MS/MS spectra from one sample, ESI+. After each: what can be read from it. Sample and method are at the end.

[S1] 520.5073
(73.0462, 36) (91.0567, 42)
(149.0441, 31) (167.0546, 64)
(168.0555, 16) (239.0936, 11)
(264.2675, 35) [C18H34N+] (280.2629, 14)
(281.0507, 9) (282.0524, 12)
(299.0606, 100) (300.0614, 83)
(301.0591, 35) (344.9755, 17)
(345.9756, 23) (346.9735, 14)
(502.4967, 16) (520.5076, 11) [precursor]
Which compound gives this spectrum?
[M+H-H2O]+ of Cer 18:1;O2/16:0, C34H67NO3 (rule-based lipid annotation). Double-bond positions are not determined. Retention 0.7 min.

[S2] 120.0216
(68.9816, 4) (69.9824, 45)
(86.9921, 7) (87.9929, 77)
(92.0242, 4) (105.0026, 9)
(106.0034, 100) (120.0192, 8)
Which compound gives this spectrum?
No annotation. Retention 0.8 min.

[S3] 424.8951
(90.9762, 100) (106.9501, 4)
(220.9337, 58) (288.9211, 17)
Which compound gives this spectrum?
No annotation. Retention 0.9 min.

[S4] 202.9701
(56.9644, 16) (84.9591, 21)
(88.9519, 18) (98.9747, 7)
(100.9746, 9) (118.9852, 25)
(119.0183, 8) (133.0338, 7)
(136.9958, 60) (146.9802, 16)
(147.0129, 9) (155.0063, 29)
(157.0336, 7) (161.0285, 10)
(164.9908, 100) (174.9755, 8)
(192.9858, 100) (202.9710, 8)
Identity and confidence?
Not annotated. Retention 0.8 min.

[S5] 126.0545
(53.0381, 15) [C4H5+ (loss of C2H3NO2)] (55.0173, 4) [C3H3O+ (loss of C3H5NO)]
(55.0538, 5) [C4H7+ (loss of C2HNO2)] (56.0490, 10) [C3H6N+ (loss of C3H2O2)]
(70.0644, 11) [C4H8N+ (loss of C2O2)] (80.0488, 100) [C5H6N+ (loss of CH2O2)]
(81.0327, 5) [C5H5O+ (loss of CH3NO)] (82.0645, 3)
(83.0721, 5) (84.0436, 7) [C4H6NO+ (loss of C2H2O)]
(98.0591, 8) [C5H8NO+ (loss of CO)] (108.0435, 25) [C6H6NO+ (loss of H2O)]
(126.0540, 34) [precursor]
Which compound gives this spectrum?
Ion C6H8NO2+, likely [M+H]+ of C6H7NO2; structure open. Retention 0.9 min.
Possible structures for C6H7NO2 [M+H]+ (probability): 4-Aminocatechol, Nc1ccc(O)c(O)c1 12% | 4-iminocyclohexa-1,5-diene-1,3-diol, N=C1C=CC(O)=CC1O 4% | 3-aminobenzene-1,2-diol, Nc1cccc(O)c1O 3% | none of these 81%

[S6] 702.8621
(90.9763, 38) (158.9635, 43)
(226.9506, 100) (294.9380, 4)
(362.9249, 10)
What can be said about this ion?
Not annotated. Retention 0.9 min.

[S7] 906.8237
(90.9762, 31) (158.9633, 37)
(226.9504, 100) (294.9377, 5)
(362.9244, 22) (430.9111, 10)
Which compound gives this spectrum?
No annotation. Retention 0.9 min.

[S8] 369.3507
(57.0697, 26) [C4H9+] (69.0696, 29) [C5H9+]
(81.0695, 58) [C6H9+] (83.0851, 33) [C6H11+]
(93.0695, 24) [C7H9+] (95.0851, 67) [C7H11+]
(105.0694, 24) [C8H9+] (107.0850, 29) [C8H11+]
(109.1007, 65) [C8H13+] (121.1007, 29) [C9H13+]
(123.1163, 26) [C9H15+] (133.1007, 30) [C10H13+]
(135.1163, 54) [C10H15+] (147.1162, 97) [C11H15+]
(149.1319, 32) [C11H17+] (161.1319, 72) [C12H17+]
(175.1475, 30) [C13H19+ (loss of C14H26)] (369.3504, 100) [precursor]
Best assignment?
The ion is C27H45+. Retention 1.0 min.
Possible structures (probability): Cholestan-3-One, CC(C)CCCC(C)C1CCC2C3CCC4CC(=O)CCC4(C)C3CCC12C as [M+H-H2O]+ 18% | 5-beta-cholestan-3-beta,6-beta-diol, CC(C)CCCC(C)C1CCC2C3CC(O)C4CC(O)CCC4(C)C3CCC12C as [M+H-2H2O]+ 7% | 5beta-cholestane-3alpha,7alpha-diol, CC(C)CCCC(C)C1CCC2C3C(O)CC4CC(O)CCC4(C)C3CCC12C as [M+H-2H2O]+ 6% | 5alpha-Hydroxycholesterol, CC(C)CCCC(C)C1CCC2C3CCC4(O)CC(O)CCC4(C)C3CCC12C as [M+H-2H2O]+ 6% | CC(C)CCCC(C)C1CCC2C3CCC4CC(O)CC(O)C4(C)C3CCC12C as [M+H-2H2O]+ 5% | none of these 58%

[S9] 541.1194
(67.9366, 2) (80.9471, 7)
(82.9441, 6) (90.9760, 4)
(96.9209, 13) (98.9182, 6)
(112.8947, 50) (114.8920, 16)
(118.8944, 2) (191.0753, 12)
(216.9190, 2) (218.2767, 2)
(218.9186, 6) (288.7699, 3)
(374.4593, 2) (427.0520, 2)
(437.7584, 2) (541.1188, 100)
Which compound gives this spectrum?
Not annotated. Retention 1.0 min.

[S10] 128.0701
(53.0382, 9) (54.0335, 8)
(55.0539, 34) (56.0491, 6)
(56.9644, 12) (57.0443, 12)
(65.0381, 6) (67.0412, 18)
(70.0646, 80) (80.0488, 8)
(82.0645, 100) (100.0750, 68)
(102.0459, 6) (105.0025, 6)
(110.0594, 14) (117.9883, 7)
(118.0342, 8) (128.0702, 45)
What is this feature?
No annotation. Retention 0.8 min.

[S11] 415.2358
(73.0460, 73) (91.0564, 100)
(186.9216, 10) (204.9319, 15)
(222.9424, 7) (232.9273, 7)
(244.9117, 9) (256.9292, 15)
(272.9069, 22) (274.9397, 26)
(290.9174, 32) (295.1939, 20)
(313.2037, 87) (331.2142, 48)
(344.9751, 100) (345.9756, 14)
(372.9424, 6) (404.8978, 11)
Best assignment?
No annotation. Retention 0.8 min.

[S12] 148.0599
(56.0491, 13) [C3H6N+ (loss of C2H4O4)] (84.0438, 100) [C4H6NO+ (loss of CH2O2 + H2O)]
(102.0543, 11) [C4H8NO2+ (loss of CH2O2)] (130.0491, 4) [C5H8NO3+ (loss of H2O)]
Which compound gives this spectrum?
glutamic acid, C5H9NO4, [M+H]+, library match (level 2). SMILES NC(CCC(=O)O)C(=O)O. Retention 1.0 min.

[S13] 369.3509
(57.0697, 25) [C4H9+] (69.0696, 28) [C5H9+]
(81.0695, 51) [C6H9+] (83.0852, 29) [C6H11+]
(95.0851, 63) [C7H11+] (105.0694, 21) [C8H9+]
(107.0851, 28) [C8H11+] (109.1007, 60) [C8H13+]
(119.0850, 21) [C9H11+] (121.1007, 24) [C9H13+]
(123.1163, 22) [C9H15+] (133.1007, 28) [C10H13+]
(135.1163, 52) [C10H15+] (147.1163, 89) [C11H15+]
(149.1319, 27) [C11H17+] (161.1319, 68) [C12H17+]
(175.1476, 25) [C13H19+ (loss of C14H26)] (369.3503, 100) [precursor]
Identity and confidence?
The ion is C27H45+. Retention 0.9 min.
Possible structures (probability): Cholestan-3-One, CC(C)CCCC(C)C1CCC2C3CCC4CC(=O)CCC4(C)C3CCC12C as [M+H-H2O]+ 18% | 5-beta-cholestan-3-beta,6-beta-diol, CC(C)CCCC(C)C1CCC2C3CC(O)C4CC(O)CCC4(C)C3CCC12C as [M+H-2H2O]+ 7% | 5beta-cholestane-3alpha,7alpha-diol, CC(C)CCCC(C)C1CCC2C3C(O)CC4CC(O)CCC4(C)C3CCC12C as [M+H-2H2O]+ 6% | 5alpha-Hydroxycholesterol, CC(C)CCCC(C)C1CCC2C3CCC4(O)CC(O)CCC4(C)C3CCC12C as [M+H-2H2O]+ 6% | CC(C)CCCC(C)C1CCC2C3CCC4CC(O)CC(O)C4(C)C3CCC12C as [M+H-2H2O]+ 5% | none of these 58%

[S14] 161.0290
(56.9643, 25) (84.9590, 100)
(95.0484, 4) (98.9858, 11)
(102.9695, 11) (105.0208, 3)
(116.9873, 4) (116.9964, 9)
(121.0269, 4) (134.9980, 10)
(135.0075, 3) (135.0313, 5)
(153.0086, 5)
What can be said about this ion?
No annotation. Retention 0.8 min.

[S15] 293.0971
(56.0491, 4) [C3H6N+] (60.0439, 6) [C2H6NO+]
(74.0594, 10) [C3H8NO+] (86.0594, 18) [C4H8NO+]
(88.0387, 12) [C3H6NO2+] (102.0543, 7) [C4H8NO2+ (loss of C6H9NO6)]
(114.0543, 18) [C5H8NO2+ (loss of C5H9NO6)] (132.0648, 100) [C5H10NO3+ (loss of C5H7NO5)]
(160.0598, 81) [C6H10NO4+ (*CCN(CC(=O)O)CC(=O)O)]
Annotation?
C10H16N2O8, seen as [M+H]+. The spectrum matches EDTA, O=C(O)CN(CCN(CC(=O)O)CC(=O)O)CC(=O)O (MSI level 2). Isomers are not excluded. Retention 1.0 min.

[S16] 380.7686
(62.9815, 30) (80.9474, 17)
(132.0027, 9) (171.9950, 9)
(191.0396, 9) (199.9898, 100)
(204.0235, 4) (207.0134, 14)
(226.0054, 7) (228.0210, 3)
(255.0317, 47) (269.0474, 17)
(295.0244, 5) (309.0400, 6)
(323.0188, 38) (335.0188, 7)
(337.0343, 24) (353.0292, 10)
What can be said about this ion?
No confident match or formula. Retention 1.0 min.

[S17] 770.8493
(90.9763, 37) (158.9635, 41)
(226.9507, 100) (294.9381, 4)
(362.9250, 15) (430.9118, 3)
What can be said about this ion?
No confident match or formula. Retention 0.9 min.

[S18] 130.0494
(58.0647, 10) [C3H8N+ (loss of C2O3)] (68.0490, 69) [C4H6N+ (loss of CH2O3)]
(86.0594, 100) [C4H8NO+ (loss of CO2)] (86.0957, 5)
What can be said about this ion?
The ion is C5H8NO3+. Retention 1.0 min.

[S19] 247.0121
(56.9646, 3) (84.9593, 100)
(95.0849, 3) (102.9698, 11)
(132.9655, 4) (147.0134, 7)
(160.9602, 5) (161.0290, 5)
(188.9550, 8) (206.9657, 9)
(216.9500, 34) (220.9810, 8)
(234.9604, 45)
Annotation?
Unknown. Retention 0.9 min.

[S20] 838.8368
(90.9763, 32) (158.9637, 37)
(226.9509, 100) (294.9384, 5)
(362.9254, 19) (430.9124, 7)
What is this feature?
No annotation. Retention 0.9 min.

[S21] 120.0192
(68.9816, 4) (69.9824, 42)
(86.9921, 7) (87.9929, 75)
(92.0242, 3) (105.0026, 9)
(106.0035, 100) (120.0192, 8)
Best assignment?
No annotation. Retention 0.8 min.

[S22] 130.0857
(55.0538, 9) [C4H7+ (loss of C2H5NO2)] (56.0491, 16) [C3H6N+ (loss of C3H6O2)]
(56.9644, 4) (70.0645, 3)
(72.0801, 3) (84.0437, 44) [C4H6NO+ (loss of C2H6O)]
(84.0801, 100) [C5H10N+ (loss of CH2O2)] (95.0484, 3)
(102.0907, 3) (103.0535, 5)
(111.9843, 3) (115.0533, 3)
(120.0301, 5) (130.0854, 11) [precursor]
What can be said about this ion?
The ion is C6H12NO2+. Retention 0.8 min.

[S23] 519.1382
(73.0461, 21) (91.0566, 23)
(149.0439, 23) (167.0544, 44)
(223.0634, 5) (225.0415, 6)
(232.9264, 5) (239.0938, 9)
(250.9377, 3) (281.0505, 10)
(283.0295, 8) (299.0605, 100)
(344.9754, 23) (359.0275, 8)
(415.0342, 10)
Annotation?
Not annotated. Retention 0.8 min.

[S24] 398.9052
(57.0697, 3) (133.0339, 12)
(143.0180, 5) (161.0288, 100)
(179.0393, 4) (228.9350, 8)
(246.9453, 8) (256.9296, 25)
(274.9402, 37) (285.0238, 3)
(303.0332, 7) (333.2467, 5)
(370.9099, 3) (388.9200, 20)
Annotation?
Unassigned. Retention 0.8 min.

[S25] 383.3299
(57.0695, 10) [C4H9+] (64.9770, 6)
(81.0692, 36) [C6H9+] (90.9760, 9)
(95.0849, 15) [C7H11+] (107.0486, 6) [C7H7O+]
(109.1009, 8) [C8H13+] (135.1161, 8) [C10H15+]
(147.1162, 6) [C11H15+] (157.1008, 7) [C12H13+]
(186.9216, 8) (204.9320, 10)
(247.2413, 7) [C18H31+ (loss of C9H12O)] (253.0467, 9)
(297.0063, 7) (315.0170, 21)
(333.0268, 31) (383.3295, 100) [precursor]
What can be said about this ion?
The ion is C27H43O+. Retention 0.9 min.
Possible structures (probability): alfacalcidol, C=C1C(=CC=C2CCCC3(C)C2CCC3C(C)CCCC(C)C)CC(O)CC1O as [M+H-H2O]+ 20% | 7alpha,25-dihydroxycholesterol, CC(CCCC(C)(C)O)C1CCC2C3C(O)C=C4CC(O)CCC4(C)C3CCC12C as [M+H-2H2O]+ 6% | C=C1CCC2CC12C(=O)C=C1CCCC2(C)C1CCC2C(C)CCCC(C)C as [M+H]+ 5% | none of these 69%

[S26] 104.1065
(58.0648, 22) [C3H8N+ (loss of C2H6O)] (59.0726, 6)
(60.0804, 93) [C3H10N+ (loss of C2H4O)] (104.1063, 100) [precursor]
Identity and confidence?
The ion is C5H14NO+. Likely class: Organonitrogen compounds. May be an in-source fragment. Retention 1.0 min.

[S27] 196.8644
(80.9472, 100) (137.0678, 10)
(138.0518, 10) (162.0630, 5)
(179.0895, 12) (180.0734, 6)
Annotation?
Unassigned. Retention 1.0 min.

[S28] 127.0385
(53.0382, 46) [C4H5+ (loss of C2H2O3)] (55.0174, 53) [C3H3O+ (loss of C3H4O2)]
(55.0538, 8) [C4H7+ (loss of C2O3)] (57.0331, 9) [C3H5O+ (loss of C3H2O2)]
(67.0537, 3) (69.0329, 6) [C4H5O+ (loss of C2H2O2)]
(71.0485, 16) [C4H7O+ (loss of C2O2)] (79.0536, 3)
(81.0328, 29) [C5H5O+ (loss of CH2O2)] (81.0522, 4)
(81.0692, 7) (83.0121, 5) [C4H3O2+ (loss of C2H4O)]
(83.0484, 4) [C5H7O+ (loss of CO2)] (85.0278, 3) [C4H5O2+ (loss of C2H2O)]
(95.0483, 3) (99.0432, 10) [C5H7O2+ (loss of CO)]
(109.0276, 22) [C6H5O2+ (loss of H2O)] (127.0381, 100) [precursor]
Annotation?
The ion is C6H7O3+. Retention 0.8 min.

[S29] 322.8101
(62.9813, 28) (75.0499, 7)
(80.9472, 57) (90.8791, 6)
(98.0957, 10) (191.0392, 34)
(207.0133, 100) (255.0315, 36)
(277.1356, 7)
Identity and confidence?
No annotation. Retention 1.0 min.

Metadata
Source: Homo sapiens
Acquired on: Orbitrap Fusion Lumos
Preparation in this study: Plasma protein precipitation with cold ethanol, reconstituted; Vanquish UPLC, Acquity HSS T3 C18 column, 350 uL/min, 45 C; Orbitrap Fusion Lumos, positive mode.
Group: suite 3 material C
Extract: cold ethanol protein precipitation
Material: plasma (NIST RM 8231 suite)
Method: C18 HSS T3, positive mode
Data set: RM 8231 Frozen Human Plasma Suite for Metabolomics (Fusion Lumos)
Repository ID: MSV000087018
